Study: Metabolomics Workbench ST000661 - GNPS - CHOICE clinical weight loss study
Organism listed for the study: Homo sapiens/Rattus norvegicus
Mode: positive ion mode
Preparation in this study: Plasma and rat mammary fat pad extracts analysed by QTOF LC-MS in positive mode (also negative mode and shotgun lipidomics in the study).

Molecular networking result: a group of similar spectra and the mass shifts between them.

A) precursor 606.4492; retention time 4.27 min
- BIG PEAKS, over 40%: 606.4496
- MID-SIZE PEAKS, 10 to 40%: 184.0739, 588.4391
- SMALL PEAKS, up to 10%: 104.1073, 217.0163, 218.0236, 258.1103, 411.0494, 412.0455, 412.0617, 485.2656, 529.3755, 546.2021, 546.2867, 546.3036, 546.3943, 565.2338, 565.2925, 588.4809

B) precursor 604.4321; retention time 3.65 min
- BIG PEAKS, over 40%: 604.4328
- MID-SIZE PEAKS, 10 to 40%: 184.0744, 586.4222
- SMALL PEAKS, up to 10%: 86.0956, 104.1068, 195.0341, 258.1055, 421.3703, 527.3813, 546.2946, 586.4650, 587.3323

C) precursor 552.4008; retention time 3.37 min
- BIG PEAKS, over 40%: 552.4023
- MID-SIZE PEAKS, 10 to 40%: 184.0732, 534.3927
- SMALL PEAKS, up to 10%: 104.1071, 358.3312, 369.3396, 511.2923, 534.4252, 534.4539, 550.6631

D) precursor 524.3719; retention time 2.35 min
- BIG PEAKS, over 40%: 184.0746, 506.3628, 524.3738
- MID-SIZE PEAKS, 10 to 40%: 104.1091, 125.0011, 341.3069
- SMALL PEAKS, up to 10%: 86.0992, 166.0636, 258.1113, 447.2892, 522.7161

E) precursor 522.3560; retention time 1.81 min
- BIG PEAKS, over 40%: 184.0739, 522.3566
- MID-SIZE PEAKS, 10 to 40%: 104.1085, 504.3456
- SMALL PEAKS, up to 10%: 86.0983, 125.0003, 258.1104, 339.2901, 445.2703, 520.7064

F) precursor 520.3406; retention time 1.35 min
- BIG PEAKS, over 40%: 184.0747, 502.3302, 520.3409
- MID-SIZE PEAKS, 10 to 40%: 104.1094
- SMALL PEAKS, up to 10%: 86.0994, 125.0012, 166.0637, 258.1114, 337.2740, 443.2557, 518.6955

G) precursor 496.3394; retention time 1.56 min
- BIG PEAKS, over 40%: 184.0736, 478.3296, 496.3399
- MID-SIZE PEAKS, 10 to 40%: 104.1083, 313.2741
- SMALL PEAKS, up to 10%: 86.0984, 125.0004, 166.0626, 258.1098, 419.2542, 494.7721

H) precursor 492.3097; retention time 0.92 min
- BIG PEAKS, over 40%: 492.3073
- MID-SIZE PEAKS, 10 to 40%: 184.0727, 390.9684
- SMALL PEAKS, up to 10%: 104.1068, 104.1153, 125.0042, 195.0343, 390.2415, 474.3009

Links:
F to E: +2.0154, +H2
E to D: +2.0159, +H2
G to E: +26.0166, +C2H2
E to B: +82.0761, +C6H10
E to C: +30.0447, +C2H6
H to B: +112.1224, +C8H16
B to A: +2.0170, +H2

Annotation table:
E: Lipid: LPC 18:1 (C26H52NO7P, [M+H]+).
F: The ion is C26H51NO7P+. Class: Glycerophospholipids.
D: Losses: H2O (water) to 506.3628, C5H14NO4P (phosphocholine) to 341.3069. Diagnostic: 184.0746 phosphocholine head group. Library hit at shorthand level: LPC 18:0 | C26H54NO7P | [M+H]+.
G: LPC 16:0, C24H50NO7P, [M+H]+; lysophosphatidylcholine by its class-specific fragments.
B: Lipid: LPC 24:2 (C32H62NO7P, [M+H]+).
C: [M+H]+ of LPC 20:0, C28H58NO7P (rule-based lipid annotation).
H: [M+H]+ of LPC 16:2, C24H46NO7P (rule-based lipid annotation). The chain is known only by its carbons and double bonds.
A: Level 3: LPC 24:1 | C32H64NO7P | [M+H]+.
